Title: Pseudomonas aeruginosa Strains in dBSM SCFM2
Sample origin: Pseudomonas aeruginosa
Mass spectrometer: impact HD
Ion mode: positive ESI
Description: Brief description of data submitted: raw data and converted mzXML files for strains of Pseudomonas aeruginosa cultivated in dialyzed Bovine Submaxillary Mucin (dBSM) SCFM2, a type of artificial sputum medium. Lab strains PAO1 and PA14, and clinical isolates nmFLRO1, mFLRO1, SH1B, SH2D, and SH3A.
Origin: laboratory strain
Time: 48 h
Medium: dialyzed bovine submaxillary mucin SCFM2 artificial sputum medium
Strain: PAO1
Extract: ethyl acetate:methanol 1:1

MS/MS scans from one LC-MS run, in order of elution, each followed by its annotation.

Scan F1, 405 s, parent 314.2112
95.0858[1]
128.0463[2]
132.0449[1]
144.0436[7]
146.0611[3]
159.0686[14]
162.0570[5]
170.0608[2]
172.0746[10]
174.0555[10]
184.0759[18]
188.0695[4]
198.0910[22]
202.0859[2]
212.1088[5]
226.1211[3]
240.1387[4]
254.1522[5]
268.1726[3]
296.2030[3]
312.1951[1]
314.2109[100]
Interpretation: No annotation.

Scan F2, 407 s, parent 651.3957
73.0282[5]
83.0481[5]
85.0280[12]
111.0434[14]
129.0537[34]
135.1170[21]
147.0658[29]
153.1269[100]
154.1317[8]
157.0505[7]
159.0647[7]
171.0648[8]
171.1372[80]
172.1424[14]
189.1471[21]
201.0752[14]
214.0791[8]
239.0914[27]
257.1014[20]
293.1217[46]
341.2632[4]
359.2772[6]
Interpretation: Ion C32H59O13+, likely [M+H]+ of C32H58O13; structure open. Class: Fatty Acyls.
Possible structures for C32H58O13 [M+H]+ (probability): Rha-Rha-C10-C10, CCCCCCCC(CC(=O)O)OC(=O)CC(CCCCCCC)OC1OC(C)C(O)C(O)C1OC1OC(C)C(O)C(O)C1O 49%; CCCCCCCC(CC(=O)O)OC(=O)CC(CCCCCCC)OC1OC(C)C(O)C(OC2OC(C)C(O)C(O)C2O)C1O 8%; not listed 43%
Annotated peaks: 293.1217 C12H21O8+; 257.1014 C12H17O6+; 239.0914 C12H15O5+; 201.0752 C9H13O5+; 171.1372 C10H19O2+; 171.0648 C8H11O4+; 159.0647 C7H11O4+; 153.1269 C10H17O+; 147.0658 C6H11O4+; 135.1170 C10H15+; 129.0537 C6H9O3+; 111.0434 C6H7O2+; 85.0280 C4H5O2+; 83.0481 C5H7O+; 73.0282 C3H5O2+

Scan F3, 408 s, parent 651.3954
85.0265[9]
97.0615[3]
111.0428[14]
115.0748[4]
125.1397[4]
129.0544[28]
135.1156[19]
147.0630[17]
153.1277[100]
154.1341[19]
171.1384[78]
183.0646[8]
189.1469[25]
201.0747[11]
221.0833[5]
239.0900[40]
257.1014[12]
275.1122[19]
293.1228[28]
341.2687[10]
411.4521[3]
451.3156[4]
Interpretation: Ion C32H59O13+, likely [M+H]+ of C32H58O13; structure open.
Possible structures for C32H58O13 [M+H]+ (probability): Rha-Rha-C10-C10, CCCCCCCC(CC(=O)O)OC(=O)CC(CCCCCCC)OC1OC(C)C(O)C(O)C1OC1OC(C)C(O)C(O)C1O 49%; CCCCCCCC(CC(=O)O)OC(=O)CC(CCCCCCC)OC1OC(C)C(O)C(OC2OC(C)C(O)C(O)C2O)C1O 8%; not listed 43%
Annotated peaks: 341.2687 C20H37O4+; 293.1228 C12H21O8+; 275.1122 C12H19O7+; 257.1014 C12H17O6+; 201.0747 C9H13O5+; 183.0646 C9H11O4+; 171.1384 C10H19O2+; 153.1277 C10H17O+; 135.1156 C10H15+; 129.0544 C6H9O3+

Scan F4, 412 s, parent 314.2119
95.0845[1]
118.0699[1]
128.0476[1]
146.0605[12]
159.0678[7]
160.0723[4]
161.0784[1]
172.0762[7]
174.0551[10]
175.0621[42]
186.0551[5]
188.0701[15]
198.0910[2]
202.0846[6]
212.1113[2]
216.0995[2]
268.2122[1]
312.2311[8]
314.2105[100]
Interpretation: Ion C20H28NO2+, likely [M+H]+ of C20H27NO2; structure open.
Possible structures for C20H27NO2 [M+H]+ (probability): 1-hydroxy-2-[(Z)-undec-4-enyl]quinolin-4-one, CCCCCCC=CCCCc1cc(=O)c2ccccc2n1O 22%; CCCCCCC=CCCCc1[nH]c2ccccc2c(=O)c1O (in silico) 3%; not listed 75%
Annotated peaks: 314.2105 C20H28NO2+ precursor; 188.0701 C11H10NO2+ loss of C9H18; 186.0551 C11H8NO2+ loss of C9H20; 175.0621 C10H9NO2+•; 174.0551 C10H8NO2+ loss of C10H20; 172.0762 C11H10NO+ loss of C9H18O; 159.0678 C10H9NO+•; 146.0605 C9H8NO+ loss of C11H20O

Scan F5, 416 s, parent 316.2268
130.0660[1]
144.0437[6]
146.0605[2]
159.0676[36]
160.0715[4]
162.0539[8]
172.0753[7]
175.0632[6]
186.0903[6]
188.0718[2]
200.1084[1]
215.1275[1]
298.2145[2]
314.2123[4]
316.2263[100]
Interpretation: Ion C20H30NO2+, likely [M+H]+ of C20H29NO2; structure open.
Possible structures for C20H29NO2 [M+H]+ (probability): CCCCCCCCCCCc1cc(O)c2ccccc2[n+]1[O-] (in silico) 13%; not listed 87%
Annotated peaks: 316.2263 C20H30NO2+ precursor; 186.0903 C12H12NO+ loss of C8H18O; 175.0632 C10H9NO2+•; 172.0753 C11H10NO+ loss of C9H20O; 162.0539 C9H8NO2+ loss of C11H22; 159.0676 C10H9NO+•; 146.0605 C9H8NO+ loss of C11H22O; 144.0437 C9H6NO+ loss of C11H24O

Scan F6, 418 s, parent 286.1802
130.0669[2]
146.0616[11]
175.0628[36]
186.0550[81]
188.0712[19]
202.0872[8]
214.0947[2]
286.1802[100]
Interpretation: Ion C18H24NO2+, likely [M+H]+ of C18H23NO2; structure open.
Possible structures for C18H23NO2 [M+H]+ (probability): 1-hydroxy-2-(non-1-en-1-yl)quinolin-4-one, CCCCCCCC=Cc1cc(=O)c2ccccc2n1O 30%; CCCCCCCC=Cc1[nH]c2ccccc2c(=O)c1O (in silico) 12%; not listed 58%
Annotated peaks: 286.1802 C18H24NO2+ precursor; 188.0712 C11H10NO2+ loss of C7H14; 186.0550 C11H8NO2+ loss of C7H16; 175.0628 C10H9NO2+•

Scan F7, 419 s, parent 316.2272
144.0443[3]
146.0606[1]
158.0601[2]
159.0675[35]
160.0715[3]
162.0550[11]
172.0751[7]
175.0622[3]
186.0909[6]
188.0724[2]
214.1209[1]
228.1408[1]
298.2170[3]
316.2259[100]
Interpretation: Ion C20H30NO2+, likely [M+H]+ of C20H29NO2; structure open.
Possible structures for C20H29NO2 [M+H]+ (probability): CCCCCCCCCCCc1cc(O)c2ccccc2[n+]1[O-] (in silico) 13%; not listed 87%
Annotated peaks: 316.2259 C20H30NO2+ precursor; 298.2170 C20H28NO+ loss of H2O; 186.0909 C12H12NO+ loss of C8H18O; 172.0751 C11H10NO+ loss of C9H20O; 162.0550 C9H8NO2+ loss of C11H22; 159.0675 C10H9NO+•; 158.0601 C10H8NO+ loss of C10H22O; 144.0443 C9H6NO+ loss of C11H24O

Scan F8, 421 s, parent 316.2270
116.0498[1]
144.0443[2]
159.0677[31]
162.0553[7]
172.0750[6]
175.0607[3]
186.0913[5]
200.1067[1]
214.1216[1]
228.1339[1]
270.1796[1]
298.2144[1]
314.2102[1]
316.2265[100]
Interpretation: Ion C20H30NO2+, likely [M+H]+ of C20H29NO2; structure open.
Possible structures for C20H29NO2 [M+H]+ (probability): CCCCCCCCCCCc1cc(O)c2ccccc2[n+]1[O-] (in silico) 13%; not listed 87%
Annotated peaks: 316.2265 C20H30NO2+ precursor; 186.0913 C12H12NO+ loss of C8H18O; 172.0750 C11H10NO+ loss of C9H20O; 162.0553 C9H8NO2+ loss of C11H22; 159.0677 C10H9NO+•; 144.0443 C9H6NO+ loss of C11H24O

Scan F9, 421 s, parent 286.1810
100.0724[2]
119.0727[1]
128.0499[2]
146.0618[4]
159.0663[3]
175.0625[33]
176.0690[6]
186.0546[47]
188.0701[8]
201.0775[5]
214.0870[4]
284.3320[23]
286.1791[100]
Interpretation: Ion C18H24NO2+, likely [M+H]+ of C18H23NO2; structure open.
Possible structures for C18H23NO2 [M+H]+ (probability): 1-hydroxy-2-(non-1-en-1-yl)quinolin-4-one, CCCCCCCC=Cc1cc(=O)c2ccccc2n1O 25%; CCCCCCCC=Cc1[nH]c2ccccc2c(=O)c1O (in silico) 11%; not listed 64%
Annotated peaks: 286.1791 C18H24NO2+ precursor; 201.0775 C12H11NO2+•; 188.0701 C11H10NO2+ loss of C7H14; 186.0546 C11H8NO2+ loss of C7H16; 175.0625 C10H9NO2+•

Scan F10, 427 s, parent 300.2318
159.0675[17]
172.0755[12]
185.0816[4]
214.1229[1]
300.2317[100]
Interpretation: Ion C20H30NO+, likely [M+H]+ of C20H29NO; structure open.
Possible structures for C20H29NO [M+H]+ (probability): 1-methyl-2-n-decylquinolin-4(1h)-one, CCCCCCCCCCc1cc(=O)c2ccccc2n1C 17%; 2-Undecyl-4(1H)-quinolinone, CCCCCCCCCCCc1cc(=O)c2ccccc2[nH]1 13%; 1-ethyl-2-nonylquinolin-4-one, CCCCCCCCCc1cc(=O)c2ccccc2n1CC 4%; not listed 66%
Annotated peaks: 300.2317 C20H30NO+ precursor; 172.0755 C11H10NO+ loss of C9H20; 159.0675 C10H9NO+•

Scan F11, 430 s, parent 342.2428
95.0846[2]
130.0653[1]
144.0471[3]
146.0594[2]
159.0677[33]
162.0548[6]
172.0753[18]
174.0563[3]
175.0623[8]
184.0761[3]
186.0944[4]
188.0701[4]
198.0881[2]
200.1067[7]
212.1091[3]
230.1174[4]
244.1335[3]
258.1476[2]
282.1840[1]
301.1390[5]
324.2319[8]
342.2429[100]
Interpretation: Ion C22H32NO2+, likely [M+H]+ of C22H31NO2; structure open. Class: Quinolines and derivatives.
Annotated peaks: 342.2429 C22H32NO2+ precursor; 324.2319 C22H30NO+ loss of H2O; 258.1476 C16H20NO2+ loss of C6H12; 244.1335 C15H18NO2+ loss of C7H14; 230.1174 C14H16NO2+ loss of C8H16; 200.1067 C13H14NO+ loss of C9H18O; 188.0701 C11H10NO2+ loss of C11H22; 184.0761 C12H10NO+ loss of C10H22O; 175.0623 C10H9NO2+•; 172.0753 C11H10NO+ loss of C11H22O; 162.0548 C9H8NO2+ loss of C13H24; 159.0677 C10H9NO+•; 146.0594 C9H8NO+ loss of C13H24O; 95.0846 C7H11+

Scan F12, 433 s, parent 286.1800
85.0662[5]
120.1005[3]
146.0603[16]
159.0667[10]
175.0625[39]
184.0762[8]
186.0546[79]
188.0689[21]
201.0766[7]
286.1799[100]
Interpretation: Ion C18H24NO2+, likely [M+H]+ of C18H23NO2; structure open.
Possible structures for C18H23NO2 [M+H]+ (probability): 1-hydroxy-2-(non-1-en-1-yl)quinolin-4-one, CCCCCCCC=Cc1cc(=O)c2ccccc2n1O 30%; CCCCCCCC=Cc1[nH]c2ccccc2c(=O)c1O (in silico) 12%; not listed 58%
Annotated peaks: 286.1799 C18H24NO2+ precursor; 186.0546 C11H8NO2+ loss of C7H16; 184.0762 C12H10NO+ loss of C6H14O; 175.0625 C10H9NO2+•; 159.0667 C10H9NO+•; 146.0603 C9H8NO+ loss of C9H16O

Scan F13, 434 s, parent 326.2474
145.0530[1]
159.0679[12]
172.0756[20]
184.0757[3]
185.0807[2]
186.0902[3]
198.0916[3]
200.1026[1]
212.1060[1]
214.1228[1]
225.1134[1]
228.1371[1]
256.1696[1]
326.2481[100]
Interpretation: Ion C22H32NO+, likely [M+H]+ of C22H31NO; structure open.
Possible structures for C22H31NO [M+H]+ (probability): 2-[(E)-tridec-4-enyl]-1H-quinolin-4-one, CCCCCCCCC=CCCCc1cc(=O)c2ccccc2[nH]1 30%; not listed 70%
Annotated peaks: 326.2481 C22H32NO+ precursor; 214.1228 C14H16NO+ loss of C8H16; 212.1060 C14H14NO+ loss of C8H18; 198.0916 C13H12NO+ loss of C9H20; 186.0902 C12H12NO+ loss of C10H20; 184.0757 C12H10NO+ loss of C10H22; 172.0756 C11H10NO+ loss of C11H22; 159.0679 C10H9NO+•

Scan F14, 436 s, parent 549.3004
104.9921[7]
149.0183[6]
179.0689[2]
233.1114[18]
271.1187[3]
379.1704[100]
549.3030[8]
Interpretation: Not annotated.

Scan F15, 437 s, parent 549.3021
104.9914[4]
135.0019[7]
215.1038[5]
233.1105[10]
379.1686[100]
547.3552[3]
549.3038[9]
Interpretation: Unassigned.

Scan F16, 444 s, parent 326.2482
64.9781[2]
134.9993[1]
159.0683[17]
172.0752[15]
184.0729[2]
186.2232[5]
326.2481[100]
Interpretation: Ion C22H32NO+, likely [M+H]+ of C22H31NO; structure open.
Possible structures for C22H31NO [M+H]+ (probability): 2-[(E)-tridec-4-enyl]-1H-quinolin-4-one, CCCCCCCCC=CCCCc1cc(=O)c2ccccc2[nH]1 30%; not listed 70%
Annotated peaks: 326.2481 C22H32NO+ precursor; 172.0752 C11H10NO+ loss of C11H22; 159.0683 C10H9NO+•

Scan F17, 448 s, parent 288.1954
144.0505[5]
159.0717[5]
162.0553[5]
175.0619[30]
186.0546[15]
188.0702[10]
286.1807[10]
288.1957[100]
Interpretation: The ion is C18H26NO2+.
Annotated peaks: 288.1957 C18H26NO2+ precursor; 188.0702 C11H10NO2+ loss of C7H16; 175.0619 C10H9NO2+•; 162.0553 C9H8NO2+ loss of C9H18

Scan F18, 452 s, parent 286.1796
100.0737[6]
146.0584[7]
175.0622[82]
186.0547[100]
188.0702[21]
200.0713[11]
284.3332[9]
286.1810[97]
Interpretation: Ion C18H24NO2+, likely [M+H]+ of C18H23NO2; structure open. Class: Quinolines and derivatives.
Possible structures for C18H23NO2 [M+H]+ (probability): 1-hydroxy-2-(non-1-en-1-yl)quinolin-4-one, CCCCCCCC=Cc1cc(=O)c2ccccc2n1O 30%; CCCCCCCC=Cc1[nH]c2ccccc2c(=O)c1O (in silico) 12%; not listed 58%
Annotated peaks: 286.1810 C18H24NO2+ precursor; 200.0713 C12H10NO2+ loss of C6H14; 188.0702 C11H10NO2+ loss of C7H14; 186.0547 C11H8NO2+ loss of C7H16; 175.0622 C10H9NO2+•

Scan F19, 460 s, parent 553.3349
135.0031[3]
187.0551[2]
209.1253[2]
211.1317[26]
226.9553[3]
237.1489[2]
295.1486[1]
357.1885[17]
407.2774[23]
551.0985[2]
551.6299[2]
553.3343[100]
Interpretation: Ion C28H50NaO9+, likely [M+Na]+ of C28H50O9; structure open. Class: Fatty Acyls.
Possible structures for C28H50O9 [M+Na]+ (probability): CCCCCCC=CCC(CC(=O)OC(CCCCCCC)CC(=O)O)OC1OC(C)C(O)C(O)C1O 12%; CCCCCCCC=CC(CC(=O)O)OC(=O)CC(CCCCCCC)OC1OC(C)C(O)C(O)C1O (in silico) 11%; not listed 77%
Annotated peaks: 553.3343 C28H50NaO9+ precursor; 357.1885 C16H30NaO7+ loss of C12H20O2; 237.1489 C14H21O3+; 211.1317 C12H19O3+

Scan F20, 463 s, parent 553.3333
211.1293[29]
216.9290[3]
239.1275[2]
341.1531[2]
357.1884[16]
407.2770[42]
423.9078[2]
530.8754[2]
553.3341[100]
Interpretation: Ion C28H50NaO9+, likely [M+Na]+ of C28H50O9; structure open. Class: Fatty Acyls.
Possible structures for C28H50O9 [M+Na]+ (probability): CCCCCCC=CCC(CC(=O)OC(CCCCCCC)CC(=O)O)OC1OC(C)C(O)C(O)C1O 12%; CCCCCCCC=CC(CC(=O)O)OC(=O)CC(CCCCCCC)OC1OC(C)C(O)C(O)C1O (in silico) 11%; not listed 77%
Annotated peaks: 553.3341 C28H50NaO9+ precursor; 407.2770 C22H40NaO5+ loss of C6H10O4; 357.1884 C16H30NaO7+ loss of C12H20O2; 239.1275 C13H19O4+; 211.1293 C10H20NaO3+

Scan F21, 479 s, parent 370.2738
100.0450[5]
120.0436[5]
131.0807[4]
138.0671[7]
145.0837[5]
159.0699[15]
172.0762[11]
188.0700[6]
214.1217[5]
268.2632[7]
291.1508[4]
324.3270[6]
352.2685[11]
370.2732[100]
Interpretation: Not annotated.

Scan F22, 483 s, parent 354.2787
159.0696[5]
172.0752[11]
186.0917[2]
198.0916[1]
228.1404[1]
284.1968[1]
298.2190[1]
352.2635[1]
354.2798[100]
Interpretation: Ion C24H36NO+, likely [M+H]+ of C24H35NO; structure open.
Possible structures for C24H35NO [M+H]+ (probability): CCCCCCCCC=CCCCCCc1cc(=O)c2ccccc2[nH]1 (in silico) 12%; not listed 88%
Annotated peaks: 354.2798 C24H36NO+ precursor; 198.0916 C13H12NO+ loss of C11H24; 186.0917 C12H12NO+ loss of C12H24; 172.0752 C11H10NO+ loss of C13H26

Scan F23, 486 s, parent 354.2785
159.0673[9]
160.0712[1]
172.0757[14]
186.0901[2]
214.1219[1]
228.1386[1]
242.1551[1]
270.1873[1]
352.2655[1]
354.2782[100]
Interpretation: Ion C24H36NO+, likely [M+H]+ of C24H35NO; structure open.
Possible structures for C24H35NO [M+H]+ (probability): CCCCCCCCC=CCCCCCc1cc(=O)c2ccccc2[nH]1 (in silico) 12%; not listed 88%
Annotated peaks: 354.2782 C24H36NO+ precursor; 228.1386 C15H18NO+ loss of C9H18; 214.1219 C14H16NO+ loss of C10H20; 186.0901 C12H12NO+ loss of C12H24; 172.0757 C11H10NO+ loss of C13H26; 159.0673 C10H9NO+•

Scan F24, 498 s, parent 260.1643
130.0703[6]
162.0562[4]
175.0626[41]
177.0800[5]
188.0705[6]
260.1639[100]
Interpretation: Ion C16H22NO2+, likely [M+H]+ of C16H21NO2; structure open.
Possible structures for C16H21NO2 [M+H]+ (probability): 2-heptyl-3-hydroxy-4(1H)-Quinolone, CCCCCCCc1nc2ccccc2c(O)c1O 44%; not listed 56%
Annotated peaks: 260.1639 C16H22NO2+ precursor; 188.0705 C11H10NO2+ loss of C5H12; 175.0626 C10H9NO2+•
